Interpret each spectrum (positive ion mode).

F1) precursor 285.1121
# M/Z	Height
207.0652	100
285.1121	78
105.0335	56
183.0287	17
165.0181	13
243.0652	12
Ion C17H17O4+, likely [M+H]+ of C17H16O4; structure open. Likely class: Benzene and substituted derivatives. Estimated probability 0.98. Elutes at 14.4 min.
Peak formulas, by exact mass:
  105.0335 C7H5O+
  165.0181 C8H5O4+
  207.0652 C11H11O4+ loss of C6H6
  243.0652 C14H11O4+ loss of C3H6
  285.1121 C17H17O4+ precursor

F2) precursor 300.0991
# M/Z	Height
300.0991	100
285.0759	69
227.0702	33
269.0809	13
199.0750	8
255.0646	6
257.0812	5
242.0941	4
No annotation. Elutes at 14.4 min.

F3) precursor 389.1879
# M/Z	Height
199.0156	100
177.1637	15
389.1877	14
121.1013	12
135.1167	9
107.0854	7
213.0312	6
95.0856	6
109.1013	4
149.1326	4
Ion formula C23H30ClO3+; adduct and structure open. Likely class: Prenol lipids. Estimated probability 0.98. Elutes at 14.8 min.
Peak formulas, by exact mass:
  95.0856 C7H11+
  107.0854 C8H11+
  109.1013 C8H13+
  121.1013 C9H13+
  135.1167 C10H15+
  149.1326 C11H17+
  177.1637 C13H21+
  199.0156 C9H8ClO3+
  213.0312 C10H10ClO3+
  389.1877 C23H30ClO3+ precursor

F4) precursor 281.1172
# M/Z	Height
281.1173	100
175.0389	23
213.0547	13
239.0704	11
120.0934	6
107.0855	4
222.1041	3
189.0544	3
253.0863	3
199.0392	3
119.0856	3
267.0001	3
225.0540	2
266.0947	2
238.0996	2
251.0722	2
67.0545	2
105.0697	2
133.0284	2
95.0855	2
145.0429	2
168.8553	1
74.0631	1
Ion formula C18H17O3+; adduct and structure open. Estimated probability 0.94. Elutes at 13.4 min.
Peak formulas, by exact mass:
  67.0545 C5H7+
  95.0855 C7H11+
  105.0697 C8H9+
  107.0855 C8H11+
  119.0856 C9H11+
  120.0934 C9H12+•
  133.0284 C8H5O2+
  175.0389 C10H7O3+
  189.0544 C11H9O3+ loss of C7H8
  199.0392 C12H7O3+ loss of C6H10
  213.0547 C13H9O3+ loss of C5H8
  222.1041 C16H14O+•
  225.0540 C14H9O3+ loss of C4H8
  239.0704 C15H11O3+ loss of C3H6
  253.0863 C16H13O3+ loss of C2H4
  266.0947 C17H14O3+•
  281.1173 C18H17O3+ precursor

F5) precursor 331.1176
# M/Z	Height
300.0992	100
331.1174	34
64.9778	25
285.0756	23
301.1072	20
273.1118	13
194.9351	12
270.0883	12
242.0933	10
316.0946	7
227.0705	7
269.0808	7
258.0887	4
Ion formula C18H19O6+; adduct and structure open. Estimated probability 0.99. Elutes at 14.3 min.
Peak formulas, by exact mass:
  227.0705 C14H11O3+
  242.0933 C15H14O3+•
  269.0808 C16H13O4+ loss of C2H6O2
  270.0883 C16H14O4+•
  273.1118 C16H17O4+ loss of C2H2O2
  285.0756 C16H13O5+ loss of C2H6O
  300.0992 C17H16O5+•
  301.1072 C17H17O5+ loss of CH2O
  331.1174 C18H19O6+ precursor

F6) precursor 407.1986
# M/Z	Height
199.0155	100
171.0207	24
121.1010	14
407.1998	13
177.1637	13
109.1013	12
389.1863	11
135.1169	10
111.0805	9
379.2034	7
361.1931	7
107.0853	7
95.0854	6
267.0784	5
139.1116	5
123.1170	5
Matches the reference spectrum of Ilicicolin C. Formula C23H31ClO4, ion [M+H]+, structure CC(=CCc1c(O)c(Cl)c(C)c(C=O)c1O)CCC1(C)C(C)CCC(=O)C1C. Compound class: Organooxygen compounds. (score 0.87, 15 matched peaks). Elutes at 14.8 min.
Peak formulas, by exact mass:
  95.0854 C7H11+
  107.0853 C8H11+
  109.1013 C8H13+
  121.1010 C9H13+
  123.1170 C9H15+
  135.1169 C10H15+
  171.0207 C8H8ClO2+
  177.1637 C13H21+
  199.0155 C9H8ClO3+
  361.1931 C22H30ClO2+ loss of CH2O2
  407.1998 C23H32ClO4+ precursor

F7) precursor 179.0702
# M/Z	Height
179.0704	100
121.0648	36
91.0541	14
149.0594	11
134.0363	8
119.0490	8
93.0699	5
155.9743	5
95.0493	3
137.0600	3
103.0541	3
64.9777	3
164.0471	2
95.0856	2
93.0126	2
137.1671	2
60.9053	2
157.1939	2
Ion formula C10H11O3+; adduct and structure open. Estimated probability 1.00. Elutes at 13.9 min.
Peak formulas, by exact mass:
  91.0541 C7H7+ loss of C3H4O3
  93.0699 C7H9+ loss of C3H2O3
  95.0493 C6H7O+ loss of C4H4O2
  95.0856 C7H11+ loss of C3O3
  103.0541 C8H7+ loss of C2H4O3
  119.0490 C8H7O+ loss of C2H4O2
  121.0648 C8H9O+ loss of C2H2O2
  134.0363 C8H6O2+•
  137.0600 C8H9O2+ loss of C2H2O
  149.0594 C9H9O2+ loss of CH2O
  179.0704 C10H11O3+ precursor

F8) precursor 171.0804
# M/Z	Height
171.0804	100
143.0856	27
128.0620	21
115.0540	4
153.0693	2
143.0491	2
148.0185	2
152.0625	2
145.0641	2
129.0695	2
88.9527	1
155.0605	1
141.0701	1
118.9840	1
Ion C12H11O+, likely [M+H]+ of C12H10O; structure open. Likely class: Naphthalenes. Estimated probability 0.93. Elutes at 14.7 min.
Peak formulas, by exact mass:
  115.0540 C9H7+ loss of C3H4O
  128.0620 C10H8+•
  129.0695 C10H9+ loss of C2H2O
  141.0701 C11H9+ loss of CH2O
  143.0491 C10H7O+ loss of C2H4
  143.0856 C11H11+ loss of CO
  145.0641 C10H9O+ loss of C2H2
  153.0693 C12H9+ loss of H2O
  171.0804 C12H11O+ precursor

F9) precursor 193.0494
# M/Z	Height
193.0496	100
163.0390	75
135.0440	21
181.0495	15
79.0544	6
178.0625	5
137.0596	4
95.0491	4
Ion formula C10H9O4+; adduct and structure open. Estimated probability 1.00. Elutes at 12.7 min.
Peak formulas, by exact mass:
  79.0544 C6H7+
  95.0491 C6H7O+ loss of C4H2O3
  135.0440 C8H7O2+ loss of C2H2O2
  137.0596 C8H9O2+ loss of C2O2
  163.0390 C9H7O3+ loss of CH2O
  193.0496 C10H9O4+ precursor

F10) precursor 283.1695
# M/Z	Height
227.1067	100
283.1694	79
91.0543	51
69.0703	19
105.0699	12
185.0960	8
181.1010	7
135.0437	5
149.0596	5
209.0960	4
Ion formula C19H23O2+; adduct and structure open. Likely class: Stilbenes. Estimated probability 1.00. Elutes at 15.0 min.
Peak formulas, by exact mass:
  69.0703 C5H9+
  91.0543 C7H7+
  105.0699 C8H9+
  135.0437 C8H7O2+
  149.0596 C9H9O2+
  181.1010 C14H13+
  185.0960 C13H13O+ loss of C6H10O
  209.0960 C15H13O+ loss of C4H10O
  227.1067 C15H15O2+ loss of C4H8
  283.1694 C19H23O2+ precursor

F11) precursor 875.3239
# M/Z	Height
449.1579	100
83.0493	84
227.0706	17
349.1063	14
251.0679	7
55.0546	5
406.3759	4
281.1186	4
Ion formula C48H52NaO14+; adduct and structure open. Likely class: Coumarins and derivatives. Estimated probability 1.00. Elutes at 13.4 min.
Peak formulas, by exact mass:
  55.0546 C4H7+
  83.0493 C5H7O+
  227.0706 C14H11O3+
  251.0679 C14H12NaO3+
  349.1063 C21H17O5+
  449.1579 C24H26NaO7+

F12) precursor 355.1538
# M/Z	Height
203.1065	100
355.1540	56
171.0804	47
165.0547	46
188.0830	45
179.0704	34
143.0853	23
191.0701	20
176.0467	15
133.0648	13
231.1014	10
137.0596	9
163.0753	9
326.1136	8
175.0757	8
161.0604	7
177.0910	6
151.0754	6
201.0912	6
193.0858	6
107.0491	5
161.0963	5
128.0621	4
[M+H]+ of C21H22O5; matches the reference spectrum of CC=Cc1cc(OC)c2c(c1)C(C)C(c1cc(OC)c3c(c1)OCO3)O2. Compound class: 2-arylbenzofuran flavonoids. Elutes at 13.9 min.
Peak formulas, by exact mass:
  107.0491 C7H7O+
  133.0648 C9H9O+
  137.0596 C8H9O2+
  143.0853 C11H11+
  151.0754 C9H11O2+
  161.0604 C10H9O2+
  161.0963 C11H13O+
  163.0753 C10H11O2+
  165.0547 C9H9O3+
  171.0804 C12H11O+
  175.0757 C11H11O2+
  176.0467 C10H8O3+•
  177.0910 C11H13O2+
  179.0704 C10H11O3+
  188.0830 C12H12O2+•
  191.0701 C11H11O3+
  193.0858 C11H13O3+
  201.0912 C13H13O2+
  203.1065 C13H15O2+
  231.1014 C14H15O3+
  355.1540 C21H23O5+ precursor

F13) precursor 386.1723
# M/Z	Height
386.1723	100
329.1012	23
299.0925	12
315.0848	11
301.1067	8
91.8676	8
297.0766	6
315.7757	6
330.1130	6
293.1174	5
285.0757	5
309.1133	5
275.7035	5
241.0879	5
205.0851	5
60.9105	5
Unknown. Elutes at 14.4 min.

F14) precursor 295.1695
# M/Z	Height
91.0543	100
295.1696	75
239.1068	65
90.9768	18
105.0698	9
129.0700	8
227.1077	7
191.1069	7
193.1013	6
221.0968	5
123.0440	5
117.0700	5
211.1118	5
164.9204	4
Ion formula C20H23O2+; adduct and structure open. Estimated probability 0.99. Elutes at 14.9 min.
Peak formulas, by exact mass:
  91.0543 C7H7+
  105.0698 C8H9+
  117.0700 C9H9+
  123.0440 C7H7O2+
  129.0700 C10H9+
  191.1069 C12H15O2+
  193.1013 C15H13+
  211.1118 C15H15O+ loss of C5H8O
  221.0968 C16H13O+ loss of C4H10O
  239.1068 C16H15O2+ loss of C4H8
  295.1696 C20H23O2+ precursor

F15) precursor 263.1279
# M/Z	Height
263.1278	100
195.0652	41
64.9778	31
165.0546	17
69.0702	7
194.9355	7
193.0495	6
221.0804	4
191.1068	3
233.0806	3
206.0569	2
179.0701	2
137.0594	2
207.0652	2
Ion formula C15H19O4+; adduct and structure open. Estimated probability 1.00. Elutes at 14.1 min.
Peak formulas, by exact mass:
  69.0702 C5H9+
  137.0594 C8H9O2+
  165.0546 C9H9O3+ loss of C6H10O
  179.0701 C10H11O3+ loss of C5H8O
  191.1068 C12H15O2+ loss of C3H4O2
  193.0495 C10H9O4+ loss of C5H10
  195.0652 C10H11O4+ loss of C5H8
  207.0652 C11H11O4+ loss of C4H8
  221.0804 C12H13O4+ loss of C3H6
  233.0806 C13H13O4+ loss of C2H6
  263.1278 C15H19O4+ precursor
Structure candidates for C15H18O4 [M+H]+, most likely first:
  3-Deoxyzinnolide, COc1c(C)c(OCC=C(C)C)cc2c1COC2=O: 0.15
  none of these: 0.85

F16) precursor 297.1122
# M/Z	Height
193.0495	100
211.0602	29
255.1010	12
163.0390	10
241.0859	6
Ion formula C18H17O4+; adduct and structure open. Estimated probability 0.97. Elutes at 12.7 min.
Peak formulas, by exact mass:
  163.0390 C9H7O3+
  193.0495 C10H9O4+
  241.0859 C15H13O3+ loss of C3H4O
  255.1010 C16H15O3+ loss of C2H2O

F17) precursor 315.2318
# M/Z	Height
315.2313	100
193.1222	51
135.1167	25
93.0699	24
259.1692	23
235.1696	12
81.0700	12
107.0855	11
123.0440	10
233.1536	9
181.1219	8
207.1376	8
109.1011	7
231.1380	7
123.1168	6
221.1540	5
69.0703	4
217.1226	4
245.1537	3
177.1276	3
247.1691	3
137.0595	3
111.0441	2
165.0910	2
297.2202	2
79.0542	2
Ion C21H31O2+, likely [M+H]+ of C21H30O2; structure open. Estimated probability 0.94. Elutes at 14.7 min.
Peak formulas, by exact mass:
  69.0703 C5H9+
  79.0542 C6H7+
  81.0700 C6H9+
  93.0699 C7H9+
  107.0855 C8H11+
  109.1011 C8H13+
  111.0441 C6H7O2+
  123.0440 C7H7O2+
  123.1168 C9H15+
  135.1167 C10H15+
  137.0595 C8H9O2+
  165.0910 C10H13O2+
  177.1276 C12H17O+
  181.1219 C11H17O2+
  193.1222 C12H17O2+
  207.1376 C13H19O2+
  217.1226 C14H17O2+ loss of C7H14
  221.1540 C14H21O2+ loss of C7H10
  231.1380 C15H19O2+ loss of C6H12
  233.1536 C15H21O2+ loss of C6H10
  235.1696 C15H23O2+ loss of C6H8
  245.1537 C16H21O2+ loss of C5H10
  247.1691 C16H23O2+ loss of C5H8
  259.1692 C17H23O2+ loss of C4H8
  315.2313 C21H31O2+ precursor
Structure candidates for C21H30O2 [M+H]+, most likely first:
  delta9-Tetrahydrocannabinol, CCCCCc1cc(O)c2c(c1)OC(C)(C)C1CCC(C)=CC21: 0.21
  Cannabidiol, C=C(C)C1CCC(C)=CC1c1c(O)cc(CCCCC)cc1O: 0.19
  Isotetrahydrocannabinol, C=C(C)C1CCC2(C)CC1c1c(O)cc(CCCCC)cc1O2: 0.04
  C=C(C)C1CCC=C(C)C1c1c(O)cc(CCCCC)cc1O: 0.04
  CC=CC1CCC(C)=CC1c1c(O)cc(CCCCC)cc1O: 0.04
  none of these: 0.48

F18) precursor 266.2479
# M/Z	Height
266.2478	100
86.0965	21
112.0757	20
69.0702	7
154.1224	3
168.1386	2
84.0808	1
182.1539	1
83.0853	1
Ion formula C17H32NO+; adduct and structure open. Likely class: Piperidines. Estimated probability 0.99. Elutes at 14.8 min.
Peak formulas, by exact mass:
  69.0702 C5H9+
  83.0853 C6H11+
  84.0808 C5H10N+
  86.0965 C5H12N+
  112.0757 C6H10NO+
  154.1224 C9H16NO+
  168.1386 C10H18NO+ loss of C7H14
  182.1539 C11H20NO+ loss of C6H12
  266.2478 C17H32NO+ precursor

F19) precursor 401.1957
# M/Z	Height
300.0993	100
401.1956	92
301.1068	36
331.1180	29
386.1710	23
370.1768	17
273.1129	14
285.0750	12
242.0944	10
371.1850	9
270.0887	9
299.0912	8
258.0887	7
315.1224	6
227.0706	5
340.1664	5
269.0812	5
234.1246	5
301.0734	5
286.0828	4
Level 2: Schisandrin B | C23H28O6 | [M+H]+ | COc1cc2c(c(OC)c1OC)-c1c(cc3c(c1OC)OCO3)CC(C)C(C)C2. Class: Phenylpropanoids and polyketides / Tannins. Elutes at 14.2 min.
Peak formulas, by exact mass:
  227.0706 C14H11O3+
  242.0944 C15H14O3+•
  269.0812 C16H13O4+
  273.1129 C16H17O4+
  285.0750 C16H13O5+
  299.0912 C17H15O5+
  300.0993 C17H16O5+•
  301.1068 C17H17O5+
  315.1224 C18H19O5+ loss of C5H10O
  331.1180 C18H19O6+ loss of C5H10
  370.1768 C22H26O5+•
  371.1850 C22H27O5+ loss of CH2O
  401.1956 C23H29O6+ precursor

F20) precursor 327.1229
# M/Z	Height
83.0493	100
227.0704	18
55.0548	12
Ion formula C19H19O5+; adduct and structure open. Likely class: Coumarins and derivatives. Estimated probability 0.99. Elutes at 13.3 min.
Peak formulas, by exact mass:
  55.0548 C4H7+
  83.0493 C5H7O+
  227.0704 C14H11O3+
Structure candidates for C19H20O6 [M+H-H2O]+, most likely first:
  Lasepitin, CC=C(C)C(=O)OC1c2c(ccc3ccc(=O)oc23)OC(C)(C)C1O: 0.10
  Isolaserpitin, CC=C(C)C(=O)OC1C(O)c2c(ccc3ccc(=O)oc23)OC1(C)C: 0.04
  CC(C)=CC(=O)OC1C(O)c2c(ccc3ccc(=O)oc23)OC1(C)C: 0.03
  none of these: 0.83

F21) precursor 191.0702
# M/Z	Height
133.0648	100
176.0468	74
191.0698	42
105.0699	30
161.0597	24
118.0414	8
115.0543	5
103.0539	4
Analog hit: Coniferyl aldehyde | COc1cc(C=CC=O)ccc1O | [M+H-H2O]+ | delta +30.0106 | +CH2O. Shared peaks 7, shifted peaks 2. That gives C11H11O3+. Elutes at 13.9 min.
Peak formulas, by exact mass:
  103.0539 C8H7+ loss of C3H4O3
  105.0699 C8H9+ loss of C3H2O3
  115.0543 C9H7+ loss of C2H4O3
  133.0648 C9H9O+ loss of C2H2O2
  161.0597 C10H9O2+ loss of CH2O
  176.0468 C10H8O3+•
  191.0698 C11H11O3+ precursor

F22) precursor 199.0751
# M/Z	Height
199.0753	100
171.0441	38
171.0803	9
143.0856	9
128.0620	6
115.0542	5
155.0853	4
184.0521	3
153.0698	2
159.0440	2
Ion formula C13H11O2+; adduct and structure open. Estimated probability 0.99. Elutes at 14.6 min.
Peak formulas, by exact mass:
  115.0542 C9H7+ loss of C4H4O2
  128.0620 C10H8+•
  143.0856 C11H11+ loss of C2O2
  153.0698 C12H9+ loss of CH2O2
  155.0853 C12H11+ loss of CO2
  159.0440 C10H7O2+ loss of C3H4
  171.0441 C11H7O2+ loss of C2H4
  171.0803 C12H11O+ loss of CO
  199.0753 C13H11O2+ precursor

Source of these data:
Acquired on: Q Exactive
Sample: material: NIH natural products library pooled plates 8, 10, 18, 20, 28; run type: standard; method: ddMS2 collision energy 20 eV with in-source fragmentation
Project: IIN - Benchmarking dataset - NIH Natural Products - Dilutions and in-source fragmentation experiments
Tags: Benchmarking
MassIVE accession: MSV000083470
